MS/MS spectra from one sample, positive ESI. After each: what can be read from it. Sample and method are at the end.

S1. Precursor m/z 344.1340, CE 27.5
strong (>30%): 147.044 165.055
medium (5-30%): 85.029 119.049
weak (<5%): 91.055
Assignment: Ion C15H22NO8+, likely [M+NH4]+ of C15H18O8; structure open. Likely class: Organooxygen compounds. Confidence 1.00.
Chance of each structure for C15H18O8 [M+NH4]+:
  0.30 O=C(O)C=Cc1ccc(OC2OC(CO)C(O)C(O)C2O)cc1
  0.08 Coumaroyl Hexoside, O=C(C=Cc1ccc(O)cc1)OC1OC(CO)C(O)C(O)C1O
  0.05 O=C(O)C=Cc1ccccc1OC1OC(CO)C(O)C(O)C1O
  0.57 something else
Peak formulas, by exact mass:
  85.029 C4H5O2+
  91.055 C7H7+
  119.049 C8H7O+
  147.044 C9H7O2+ (C6H15NO6 lost)
  165.055 C9H9O3+ (C6H13NO5 lost)

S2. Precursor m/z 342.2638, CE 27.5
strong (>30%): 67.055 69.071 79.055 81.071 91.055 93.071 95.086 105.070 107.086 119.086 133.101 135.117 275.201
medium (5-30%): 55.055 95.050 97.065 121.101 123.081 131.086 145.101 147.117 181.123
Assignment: Ion C19H36NO4+, likely [M+NH4]+ of C19H32O4; structure open. Confidence 0.98.
Peak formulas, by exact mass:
  55.055 C4H7+
  67.055 C5H7+
  69.071 C5H9+
  79.055 C6H7+
  81.071 C6H9+
  91.055 C7H7+
  93.071 C7H9+
  95.050 C6H7O+
  95.086 C7H11+
  97.065 C6H9O+
  105.070 C8H9+
  107.086 C8H11+
  119.086 C9H11+
  121.101 C9H13+
  123.081 C8H11O+
  131.086 C10H11+
  133.101 C10H13+
  135.117 C10H15+
  145.101 C11H13+ (C8H23NO4 lost)
  147.117 C11H15+ (C8H21NO4 lost)
  181.123 C11H17O2+ (C8H19NO2 lost)
  275.201 C18H27O2+ (CH9NO2 lost)

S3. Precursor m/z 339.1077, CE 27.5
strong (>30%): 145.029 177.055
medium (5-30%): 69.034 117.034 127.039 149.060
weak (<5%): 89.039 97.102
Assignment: Composition C16H19O8+; not identified further. Likely class: Cinnamic acids and derivatives. Confidence 1.00.
Peak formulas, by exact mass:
  69.034 C4H5O+
  89.039 C7H5+
  97.102 C7H13+
  117.034 C8H5O+
  127.039 C6H7O3+
  145.029 C9H5O2+ (C7H14O6 lost)
  149.060 C9H9O2+ (C7H10O6 lost)
  177.055 C10H9O3+ (C6H10O5 lost)

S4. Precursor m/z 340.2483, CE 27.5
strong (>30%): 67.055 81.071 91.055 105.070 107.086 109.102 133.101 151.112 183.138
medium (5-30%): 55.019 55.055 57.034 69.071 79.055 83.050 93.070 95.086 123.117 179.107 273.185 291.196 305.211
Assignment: Ion C19H34NO4+, likely [M+NH4]+ of C19H30O4; structure open. Confidence 0.96.
Peak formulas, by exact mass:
  55.019 C3H3O+
  55.055 C4H7+
  57.034 C3H5O+
  67.055 C5H7+
  69.071 C5H9+
  79.055 C6H7+
  81.071 C6H9+
  83.050 C5H7O+
  91.055 C7H7+
  93.070 C7H9+
  95.086 C7H11+
  105.070 C8H9+
  107.086 C8H11+
  109.102 C8H13+
  123.117 C9H15+
  133.101 C10H13+
  151.112 C10H15O+ (C9H19NO3 lost)
  179.107 C11H15O2+ (C8H19NO2 lost)
  183.138 C11H19O2+ (C8H15NO2 lost)
  273.185 C18H25O2+ (CH9NO2 lost)
  291.196 C18H27O3+ (CH7NO lost)
  305.211 C19H29O3+ (H2O + NH3 lost)

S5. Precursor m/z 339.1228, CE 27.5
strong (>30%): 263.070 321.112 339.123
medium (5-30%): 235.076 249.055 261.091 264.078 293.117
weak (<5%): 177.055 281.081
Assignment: Composition C20H19O5+; not identified further. Confidence 1.00.
Peak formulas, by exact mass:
  177.055 C10H9O3+ (C10H10O2 lost)
  235.076 C16H11O2+ (C4H8O3 lost)
  249.055 C16H9O3+ (C4H10O2 lost)
  261.091 C18H13O2+ (C2H6O3 lost)
  263.070 C17H11O3+ (C3H8O2 lost)
  281.081 C17H13O4+ (C3H6O lost)
  293.117 C19H17O3+ (CH2O2 lost)
  321.112 C20H17O4+ (H2O lost)
  339.123 precursor

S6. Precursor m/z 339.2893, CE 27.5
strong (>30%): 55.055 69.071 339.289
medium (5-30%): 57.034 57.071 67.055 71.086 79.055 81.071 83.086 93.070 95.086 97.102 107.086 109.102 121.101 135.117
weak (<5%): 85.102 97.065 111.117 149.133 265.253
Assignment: Ion C21H39O3+, likely [M+H-H2O]+ of C21H40O4; structure open. Likely class: Glycerolipids. Confidence 0.98.
Peak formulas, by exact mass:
  55.055 C4H7+
  57.034 C3H5O+
  57.071 C4H9+
  67.055 C5H7+
  69.071 C5H9+
  71.086 C5H11+
  79.055 C6H7+
  81.071 C6H9+
  83.086 C6H11+
  85.102 C6H13+
  93.070 C7H9+
  95.086 C7H11+
  97.065 C6H9O+
  97.102 C7H13+
  107.086 C8H11+
  109.102 C8H13+
  111.117 C8H15+
  121.101 C9H13+
  135.117 C10H15+
  149.133 C11H17+ (C10H22O3 lost)
  265.253 C18H33O+ (C3H6O2 lost)
  339.289 precursor

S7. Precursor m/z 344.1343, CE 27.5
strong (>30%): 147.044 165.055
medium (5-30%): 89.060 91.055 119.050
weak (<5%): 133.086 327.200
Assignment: Ion C15H22NO8+, likely [M+NH4]+ of C15H18O8; structure open. Likely class: Organooxygen compounds. Confidence 0.97.
Chance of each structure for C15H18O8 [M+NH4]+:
  0.30 O=C(O)C=Cc1ccc(OC2OC(CO)C(O)C(O)C2O)cc1
  0.08 Coumaroyl Hexoside, O=C(C=Cc1ccc(O)cc1)OC1OC(CO)C(O)C(O)C1O
  0.05 O=C(O)C=Cc1ccccc1OC1OC(CO)C(O)C(O)C1O
  0.57 something else
Peak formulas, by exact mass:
  89.060 C4H9O2+
  91.055 C7H7+
  119.050 C8H7O+
  133.086 C6H13O3+
  147.044 C9H7O2+ (C6H15NO6 lost)
  165.055 C9H9O3+ (C6H13NO5 lost)

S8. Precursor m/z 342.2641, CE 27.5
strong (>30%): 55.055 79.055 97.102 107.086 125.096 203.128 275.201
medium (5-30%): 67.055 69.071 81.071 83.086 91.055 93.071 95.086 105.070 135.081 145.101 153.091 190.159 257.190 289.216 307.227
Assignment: Ion C19H36NO4+, likely [M+NH4]+ of C19H32O4; structure open. Confidence 0.95.
Peak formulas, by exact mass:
  55.055 C4H7+
  67.055 C5H7+
  69.071 C5H9+
  79.055 C6H7+
  81.071 C6H9+
  83.086 C6H11+
  91.055 C7H7+
  93.071 C7H9+
  95.086 C7H11+
  97.102 C7H13+
  105.070 C8H9+
  107.086 C8H11+
  125.096 C8H13O+
  135.081 C9H11O+
  145.101 C11H13+ (C8H23NO4 lost)
  153.091 C9H13O2+ (C10H23NO2 lost)
  203.128 C10H19O4+ (C9H17N lost)
  257.190 C18H25O+ (CH11NO3 lost)
  275.201 C18H27O2+ (CH9NO2 lost)
  289.216 C19H29O2+ (2 H2O + NH3 lost)
  307.227 C19H31O3+ (H2O + NH3 lost)

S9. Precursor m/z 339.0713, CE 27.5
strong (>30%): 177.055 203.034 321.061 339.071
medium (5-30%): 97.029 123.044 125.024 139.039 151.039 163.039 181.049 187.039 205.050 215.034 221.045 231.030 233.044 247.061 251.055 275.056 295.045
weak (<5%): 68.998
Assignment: Composition C15H15O9+; not identified further. Confidence 0.99.
Peak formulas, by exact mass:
  68.998 C3HO2+
  97.029 C5H5O2+
  123.044 C7H7O2+
  125.024 C6H5O3+
  139.039 C7H7O3+
  151.039 C8H7O3+ (C7H8O6 lost)
  163.039 C9H7O3+ (C6H8O6 lost)
  177.055 C10H9O3+ (C5H6O6 lost)
  181.049 C9H9O4+ (C6H6O5 lost)
  187.039 C11H7O3+ (C4H8O6 lost)
  203.034 C11H7O4+ (C4H8O5 lost)
  205.050 C11H9O4+ (C4H6O5 lost)
  215.034 C12H7O4+ (C3H8O5 lost)
  221.045 C11H9O5+ (C4H6O4 lost)
  231.030 C12H7O5+ (C3H8O4 lost)
  233.044 C12H9O5+ (C3H6O4 lost)
  247.061 C13H11O5+ (C2H4O4 lost)
  251.055 C12H11O6+ (C3H4O3 lost)
  275.056 C14H11O6+ (CH2O2 + H2O lost)
  295.045 C13H11O8+ (C2H4O lost)
  321.061 C15H13O8+ (H2O lost)
  339.071 precursor

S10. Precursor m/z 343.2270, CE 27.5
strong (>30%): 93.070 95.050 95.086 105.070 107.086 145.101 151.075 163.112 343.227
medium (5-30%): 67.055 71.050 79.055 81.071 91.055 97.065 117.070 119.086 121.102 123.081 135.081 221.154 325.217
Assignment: Composition C22H31O3+; not identified further. Confidence 1.00.
Peak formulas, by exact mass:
  67.055 C5H7+
  71.050 C4H7O+
  79.055 C6H7+
  81.071 C6H9+
  91.055 C7H7+
  93.070 C7H9+
  95.050 C6H7O+
  95.086 C7H11+
  97.065 C6H9O+
  105.070 C8H9+
  107.086 C8H11+
  117.070 C9H9+
  119.086 C9H11+
  121.102 C9H13+
  123.081 C8H11O+
  135.081 C9H11O+
  145.101 C11H13+ (C11H18O3 lost)
  151.075 C9H11O2+ (C13H20O lost)
  163.112 C11H15O+ (C11H16O2 lost)
  221.154 C14H21O2+ (C8H10O lost)
  325.217 C22H29O2+ (H2O lost)
  343.227 precursor

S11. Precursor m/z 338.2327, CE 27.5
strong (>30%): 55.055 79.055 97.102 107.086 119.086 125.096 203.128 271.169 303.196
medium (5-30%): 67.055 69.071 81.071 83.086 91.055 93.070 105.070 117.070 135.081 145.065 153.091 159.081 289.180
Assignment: Ion C19H32NO4+, likely [M+NH4]+ of C19H28O4; structure open. Confidence 0.98.
Peak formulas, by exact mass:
  55.055 C4H7+
  67.055 C5H7+
  69.071 C5H9+
  79.055 C6H7+
  81.071 C6H9+
  83.086 C6H11+
  91.055 C7H7+
  93.070 C7H9+
  97.102 C7H13+
  105.070 C8H9+
  107.086 C8H11+
  117.070 C9H9+
  119.086 C9H11+
  125.096 C8H13O+
  135.081 C9H11O+
  145.065 C10H9O+ (C9H23NO3 lost)
  153.091 C9H13O2+ (C10H19NO2 lost)
  159.081 C11H11O+ (C8H21NO3 lost)
  203.128 C10H19O4+ (C9H13N lost)
  271.169 C18H23O2+ (CH9NO2 lost)
  289.180 C18H25O3+ (CH7NO lost)
  303.196 C19H27O3+ (H2O + NH3 lost)

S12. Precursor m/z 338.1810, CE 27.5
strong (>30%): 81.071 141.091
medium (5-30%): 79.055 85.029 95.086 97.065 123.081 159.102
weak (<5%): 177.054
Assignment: Ion C14H28NO8+, likely [M+NH4]+ of C14H24O8; structure open. Confidence 0.95.
Peak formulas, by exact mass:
  79.055 C6H7+
  81.071 C6H9+
  85.029 C4H5O2+
  95.086 C7H11+
  97.065 C6H9O+
  123.081 C8H11O+
  141.091 C8H13O2+ (C6H15NO6 lost)
  159.102 C8H15O3+ (C6H13NO5 lost)
  177.054 C10H9O3+ (C4H19NO5 lost)

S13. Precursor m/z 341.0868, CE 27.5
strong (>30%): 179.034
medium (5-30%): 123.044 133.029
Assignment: [M+H]+, C15H16O9, O=c1ccc2cc(OC3OC(CO)C(O)C(O)C3O)c(O)cc2o1, Esculin [level 2] The isomer Cichoriin (O=c1ccc2cc(O)c(OC3OC(CO)C(O)C(O)C3O)cc2o1) fits about as well. Compound class: Phenylpropanoids and polyketides / Coumarins and derivatives.
Peak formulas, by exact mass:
  123.044 C7H7O2+
  133.029 C8H5O2+
  179.034 C9H7O4+ (C6H10O5 lost)

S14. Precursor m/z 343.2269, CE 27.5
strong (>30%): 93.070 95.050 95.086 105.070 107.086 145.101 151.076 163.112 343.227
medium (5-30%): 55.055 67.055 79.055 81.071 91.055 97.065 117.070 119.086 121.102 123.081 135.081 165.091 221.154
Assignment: Composition C22H31O3+; not identified further. Confidence 1.00.
Peak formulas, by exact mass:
  55.055 C4H7+
  67.055 C5H7+
  79.055 C6H7+
  81.071 C6H9+
  91.055 C7H7+
  93.070 C7H9+
  95.050 C6H7O+
  95.086 C7H11+
  97.065 C6H9O+
  105.070 C8H9+
  107.086 C8H11+
  117.070 C9H9+
  119.086 C9H11+
  121.102 C9H13+
  123.081 C8H11O+
  135.081 C9H11O+
  145.101 C11H13+ (C11H18O3 lost)
  151.076 C9H11O2+ (C13H20O lost)
  163.112 C11H15O+ (C11H16O2 lost)
  165.091 C10H13O2+ (C12H18O lost)
  221.154 C14H21O2+ (C8H10O lost)
  343.227 precursor

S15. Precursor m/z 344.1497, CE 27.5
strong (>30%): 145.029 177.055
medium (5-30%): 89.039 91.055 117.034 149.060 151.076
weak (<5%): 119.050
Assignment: [M+H]+, C19H21NO5, COc1cc(C=CC(O)=NCCc2ccc(O)c(OC)c2)ccc1O, n-feruloyl-3-methoxytyramine [level 2]. (Phenylpropanoids and polyketides / Cinnamic acids and derivatives). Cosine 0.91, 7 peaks.
Peak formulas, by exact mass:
  117.034 C8H5O+
  119.050 C8H7O+
  145.029 C9H5O2+ (C10H17NO3 lost)
  149.060 C9H9O2+ (C10H13NO3 lost)
  151.076 C9H11O2+ (C10H11NO3 lost)
  177.055 C10H9O3+ (C9H13NO2 lost)

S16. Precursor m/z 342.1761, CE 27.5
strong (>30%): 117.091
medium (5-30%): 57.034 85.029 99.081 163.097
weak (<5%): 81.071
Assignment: Ion C13H28NO9+, likely [M+NH4]+ of C13H24O9; structure open. Likely class: Fatty Acyls. Confidence 0.96.
Peak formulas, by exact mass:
  57.034 C3H5O+
  81.071 C6H9+
  85.029 C4H5O2+
  99.081 C6H11O+
  117.091 C6H13O2+
  163.097 C7H15O4+ (C6H13NO5 lost)

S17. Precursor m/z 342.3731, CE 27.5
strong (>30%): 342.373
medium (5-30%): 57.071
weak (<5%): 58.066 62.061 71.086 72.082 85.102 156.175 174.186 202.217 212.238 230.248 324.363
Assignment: Ion C22H48NO+, likely [M+H]+ of C22H47NO; structure open. Likely class: Organonitrogen compounds. Confidence 0.98.
Chance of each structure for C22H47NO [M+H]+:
  0.11 CCCCCCCCCCCCN(CCO)CCCCCCCC (in silico)
  0.89 something else
Peak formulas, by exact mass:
  57.071 C4H9+
  58.066 C3H8N+
  62.061 C2H8NO+
  71.086 C5H11+
  72.082 C4H10N+
  85.102 C6H13+
  156.175 C10H22N+ (C12H26O lost)
  174.186 C10H24NO+ (C12H24 lost)
  202.217 C12H28NO+ (C10H20 lost)
  212.238 C14H30N+ (C8H18O lost)
  230.248 C14H32NO+ (C8H16 lost)
  324.363 C22H46N+ (H2O lost)
  342.373 precursor

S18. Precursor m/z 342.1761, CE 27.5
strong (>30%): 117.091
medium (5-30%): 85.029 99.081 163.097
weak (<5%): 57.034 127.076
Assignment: Ion C13H28NO9+, likely [M+NH4]+ of C13H24O9; structure open. Likely class: Fatty Acyls. Confidence 0.96.
Peak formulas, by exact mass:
  57.034 C3H5O+
  85.029 C4H5O2+
  99.081 C6H11O+
  117.091 C6H13O2+
  127.076 C7H11O2+
  163.097 C7H15O4+ (C6H13NO5 lost)

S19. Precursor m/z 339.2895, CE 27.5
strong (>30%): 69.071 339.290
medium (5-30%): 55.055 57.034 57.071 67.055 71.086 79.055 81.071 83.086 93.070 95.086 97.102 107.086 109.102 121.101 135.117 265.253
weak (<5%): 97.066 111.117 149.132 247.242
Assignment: Ion C21H39O3+, likely [M+H-H2O]+ of C21H40O4; structure open. Likely class: Glycerolipids. Confidence 0.98.
Peak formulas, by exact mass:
  55.055 C4H7+
  57.034 C3H5O+
  57.071 C4H9+
  67.055 C5H7+
  69.071 C5H9+
  71.086 C5H11+
  79.055 C6H7+
  81.071 C6H9+
  83.086 C6H11+
  93.070 C7H9+
  95.086 C7H11+
  97.066 C6H9O+
  97.102 C7H13+
  107.086 C8H11+
  109.102 C8H13+
  111.117 C8H15+
  121.101 C9H13+
  135.117 C10H15+
  149.132 C11H17+ (C10H22O3 lost)
  247.242 C18H31+ (C3H8O3 lost)
  265.253 C18H33O+ (C3H6O2 lost)
  339.290 precursor

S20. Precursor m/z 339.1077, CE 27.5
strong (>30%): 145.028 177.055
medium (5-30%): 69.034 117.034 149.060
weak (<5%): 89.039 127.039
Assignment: Composition C16H19O8+; not identified further. Likely class: Cinnamic acids and derivatives. Confidence 1.00.
Peak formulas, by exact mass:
  69.034 C4H5O+
  89.039 C7H5+
  117.034 C8H5O+
  127.039 C6H7O3+
  145.028 C9H5O2+ (C7H14O6 lost)
  149.060 C9H9O2+ (C7H10O6 lost)
  177.055 C10H9O3+ (C6H10O5 lost)

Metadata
Source given for the study: Pleuropterus multiflorus
Mass spectrometer: Q Exactive
Study: Reference metabolome of Pleuropterus multiflorus, several tissues, redundant spectra removed
